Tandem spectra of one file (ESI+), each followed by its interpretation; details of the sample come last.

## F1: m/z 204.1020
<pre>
204.101 <999> "C12H14NO2+ (precursor)"
107.073 <516> "C7H9N+•"
158.096 <260> "C11H12N+"
186.090 <189> "C12H12NO+"
187.101 <140>
134.060 <121> "C8H8NO+"
159.102 <95>
144.079 <88>
115.961 <69>
107.054 <65>
156.067 <58>
84.043 <56> "C4H6NO+"
94.066 <56> "C6H8N+"
98.098 <52>
93.058 <49>
</pre>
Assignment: The ion is C12H14NO2+. (p = 0.99). Observed at 27 s.
Possible structures for C12H13NO2 [M+H]+ (probability): Cc1ccc(Cc2ccc(CO)o2)cn1 (in silico): 11%; none of these: 89%

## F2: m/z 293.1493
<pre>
202.107 <999> "C9H16NO4+"
145.050 <714> "C6H9O4+"
102.092 <545> "C5H12NO+"
123.117 <436> "C9H15+"
151.040 <233>
84.080 <160> "C5H10N+"
193.139 <135>
275.139 <126> "C15H19N2O3+"
99.045 <106> "C5H7O2+"
229.132 <101>
146.052 <79>
136.074 <75>
228.126 <72>
188.104 <64>
153.054 <60> "C8H9O3+"
203.114 <56>
101.022 <52> "C4H5O3+"
249.162 <50>
122.056 <48>
</pre>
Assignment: Best formula C15H20N2O4 as [M+H]+; not identified further. Observed at 139 s.

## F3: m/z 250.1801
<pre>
133.065 <999> "C9H9O+"
107.049 <779> "C7H7O+"
159.079 <257>
145.065 <213>
201.126 <180> "C14H17O+"
134.068 <105>
121.063 <99>
105.070 <81> "C8H9+"
160.085 <75>
232.168 <58>
150.093 <53>
108.054 <46>
146.054 <42>
117.070 <42>
131.000 <40>
118.064 <39>
135.065 <38>
122.070 <34>
183.119 <33>
202.125 <33>
188.117 <32>
</pre>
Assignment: Neutral formula C15H23NO2 ([M+H]+); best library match N,O-Didesvenlafaxine, SMILES C1CCCC(O)(C(CNC)c2ccc(O)cc2)C1. Belongs to Organic oxygen compounds > Organooxygen compounds. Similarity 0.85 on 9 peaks. Observed at 147 s.

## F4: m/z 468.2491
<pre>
344.173 <999> "C19H24N2O4+•"
345.177 <282>
156.076 <173> "C6H10N3O2+"
343.164 <166> "C19H23N2O4+"
285.159 <107> "C17H21N2O2+"
468.250 <90> "C26H34N3O5+ (precursor)"
110.071 <87> "C5H8N3+"
346.181 <48>
271.145 <46>
286.162 <24>
466.288 <22>
</pre>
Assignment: The ion is C26H34N3O5+. Possibly formed in the source. (p = 0.96). Observed at 167 s.

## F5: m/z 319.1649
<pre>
148.075 <999> "C9H10NO+"
166.086 <630> "C9H12NO2+"
194.081 <572> "C10H12NO3+"
134.060 <190> "C8H8NO+"
176.070 <190> "C10H10NO2+"
149.080 <132>
135.067 <89>
106.065 <80> "C7H8N+"
124.075 <78> "C7H10NO+"
136.075 <68> "C8H10NO+"
167.088 <56>
132.080 <52> "C9H10N+"
195.083 <49>
150.090 <46> "C9H12NO+"
229.133 <40> "C14H17N2O+"
177.075 <40>
108.081 <36>
259.143 <34>
178.085 <32>
273.161 <31>
231.148 <26>
168.101 <24>
258.112 <23>
120.081 <21>
</pre>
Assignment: C17H23N2O4+; most likely C17H22N2O4 as [M+H]+. No structure assigned. (p = 0.88). Observed at 170 s.

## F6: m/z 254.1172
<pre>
224.071 <999> "C14H10NO2+"
222.092 <414> "C15H12NO+"
254.116 <313> "C16H16NO2+ (precursor)"
225.074 <163>
239.094 <159> "C15H13NO2+•"
223.097 <151>
198.055 <125> "C12H8NO2+"
237.115 <117> "C16H15NO+•"
211.061 <103>
130.077 <63>
206.064 <63>
238.086 <63> "C15H12NO2+"
210.053 <62>
207.066 <51>
183.064 <50>
226.084 <50>
153.095 <40>
212.063 <38>
</pre>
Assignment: C16H16NO2+; most likely C16H15NO2 as [M+H]+. No structure assigned. (p = 0.96). Observed at 211 s.
Possible structures for C16H15NO2 [M+H]+ (probability): 5,10-dimethoxy-4-methylbenzo[g]quinoline, COc1c2ccccc2c(OC)c2c(C)ccnc12: 8%; 7-methoxy-9,9-dimethylacridin-2-one, COc1ccc2c(c1)C(C)(C)C1=CC(=O)C=CC1=N2: 4%; none of these: 88%

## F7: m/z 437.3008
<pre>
276.196 <999> "C17H26NO2+"
204.174 <734> "C14H22N+"
267.207 <568> "C15H27N2O2+"
339.229 <508>
321.218 <206> "C18H29N2O3+"
437.301 <199> "C24H41N2O5+ (precursor)"
277.200 <177>
275.211 <134> "C17H27N2O+"
258.184 <126> "C17H24NO+"
205.178 <107>
340.232 <107>
130.086 <88> "C6H12NO2+"
125.095 <85>
268.208 <85>
222.186 <73> "C14H24NO+"
192.138 <61> "C12H18NO+"
210.147 <52>
151.039 <52> "C8H7O3+"
124.113 <50>
84.080 <49> "C5H10N+"
134.096 <48> "C9H12N+"
374.265 <45>
138.129 <43>
419.294 <39>
322.220 <35>
259.186 <34>
171.102 <33>
401.279 <32>
</pre>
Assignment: Ion formula probably C24H41N2O5+. (p = 0.64). Observed at 211 s.

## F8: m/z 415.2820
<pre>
357.279 <999> "C24H37O2+"
415.281 <687> "C24H40NaO4+ (precursor)"
147.116 <311> "C11H15+"
201.164 <272> "C15H21+"
135.119 <271>
161.132 <263> "C12H17+"
358.281 <228>
149.131 <220> "C11H17+"
105.070 <167> "C8H9+"
175.147 <155> "C13H19+"
121.099 <141>
243.211 <137> "C18H27+"
339.272 <136>
261.187 <133>
247.170 <128>
235.165 <119>
203.179 <113> "C15H23+"
249.183 <107>
173.130 <105>
181.122 <102> "C11H17O2+"
187.147 <98> "C14H19+"
151.039 <94> "C8H7O3+"
223.168 <93>
221.155 <92>
133.101 <88> "C10H13+"
167.105 <87>
95.084 <83> "C7H11+"
275.198 <79> "C16H28NaO2+"
</pre>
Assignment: The ion is C24H40NaO4+. Likely class: Steroids and steroid derivatives. (p = 1.00). Observed at 235 s.

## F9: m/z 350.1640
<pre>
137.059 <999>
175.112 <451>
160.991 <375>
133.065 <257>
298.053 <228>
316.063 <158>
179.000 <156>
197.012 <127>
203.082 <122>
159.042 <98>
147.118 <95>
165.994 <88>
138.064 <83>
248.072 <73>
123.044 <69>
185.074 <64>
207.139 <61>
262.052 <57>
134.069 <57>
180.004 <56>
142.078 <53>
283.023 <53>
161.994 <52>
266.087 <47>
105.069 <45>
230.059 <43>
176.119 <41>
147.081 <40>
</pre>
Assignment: Unknown. Observed at 261 s.

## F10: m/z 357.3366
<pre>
135.117 <999> "C10H15+"
121.101 <969> "C9H13+"
95.085 <726> "C7H11+"
149.132 <723> "C11H17+"
83.085 <719> "C6H11+"
97.102 <551> "C7H13+"
93.070 <547> "C7H9+"
107.085 <541> "C8H11+"
163.148 <540> "C12H19+"
109.101 <525> "C8H13+"
81.070 <473> "C6H9+"
191.179 <341> "C14H23+"
139.112 <334> "C9H15O+"
69.071 <333> "C5H9+"
125.095 <328> "C8H13O+"
111.116 <313> "C8H15+"
97.065 <312> "C6H9O+"
153.128 <281> "C10H17O+"
177.164 <280> "C13H21+"
111.080 <269> "C7H11O+"
167.143 <243> "C11H19O+"
85.102 <211> "C6H13+"
303.305 <193>
137.132 <166> "C10H17+"
123.115 <136>
122.105 <134>
205.195 <126>
150.135 <115>
</pre>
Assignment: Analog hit: Methyl 12-hydroxyoctadecanoate | CCCCCCC(O)CCCCCCCCCCC(=O)OC | [M+H]+ | delta +42.0470 | +C3H6. 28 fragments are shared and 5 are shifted. So [M+H]+ of C22H44O3. Suggests C3H6 more (longer chain). The link is tentative. Observed at 417 s.

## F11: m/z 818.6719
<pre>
638.608 <999> "C40H80NO4+"
282.278 <519> "C18H36NO+"
656.619 <480> "C40H82NO5+"
639.612 <352>
657.619 <263> "C44H81O3+"
264.269 <202> "C18H34N+"
300.289 <172> "C18H38NO2+"
620.599 <157> "C40H78NO3+"
356.355 <105>
621.602 <103>
640.615 <92>
658.628 <87>
283.280 <70>
814.691 <59>
254.252 <56>
265.255 <52>
356.068 <47>
679.529 <47>
602.585 <44>
</pre>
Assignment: C46H92NO10+; most likely C46H91NO10 as [M+H]+. No structure assigned. Likely class: Sphingolipids. (p = 0.99). Observed at 467 s.

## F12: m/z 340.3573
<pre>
340.357 <999> "C22H46NO+ (precursor)"
88.076 <148> "C4H10NO+"
102.090 <56>
186.186 <39>
135.118 <37>
</pre>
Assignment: The ion is C22H46NO+. (p = 0.99). Observed at 511 s.
Possible structures for C22H45NO [M+H]+ (probability): N-octadecylbutanamide, CCCCCCCCCCCCCCCCCCNC(=O)CCC: 22%; 4-octadecylmorpholine, CCCCCCCCCCCCCCCCCCN1CCOCC1: 8%; Docosanamide, CCCCCCCCCCCCCCCCCCCCCC(N)=O: 7%; N-butyloctadecanamide, CCCCCCCCCCCCCCCCCC(=O)NCCCC: 4%; none of these: 59%

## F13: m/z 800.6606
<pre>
264.268 <999> "C18H34N+"
602.587 <516> "C40H76NO2+"
620.599 <290> "C40H78NO3+"
265.270 <269>
252.268 <242> "C17H34N+"
603.591 <216>
236.238 <130> "C16H30N+"
782.654 <120>
282.280 <115>
621.602 <113>
635.463 <81>
266.281 <75>
604.601 <75> "C40H78NO2+"
253.270 <74>
356.355 <74>
783.665 <67>
590.582 <59>
283.282 <56>
636.467 <46>
622.616 <42>
247.244 <39>
357.355 <37>
175.136 <36>
762.248 <35>
591.588 <35>
338.342 <34>
</pre>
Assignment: C46H90NO9+; most likely C46H89NO9 as [M+H]+. No structure assigned. Likely class: Fatty Acyls. (p = 0.98). Observed at 538 s.

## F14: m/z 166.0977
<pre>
124.087 <999> "C6H10N3+"
83.060 <173> "C4H7N2+"
148.088 <136>
125.089 <96>
107.061 <57>
106.065 <55> "C7H8N+"
123.079 <54>
164.118 <51>
135.088 <49>
</pre>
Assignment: C8H12N3O+; most likely C8H11N3O as [M+H]+. No structure assigned. Likely class: Organonitrogen compounds. (p = 0.95). Observed at 600 s.
Possible structures for C8H11N3O [M+H]+ (probability): N-(4,6-dimethylpyrimidin-2-yl)acetamide, CC(=O)Nc1nc(C)cc(C)n1: 5%; N-(2,5-dimethylpyrimidin-4-yl)acetamide, CC(=O)Nc1nc(C)ncc1C (in silico): 5%; none of these: 90%
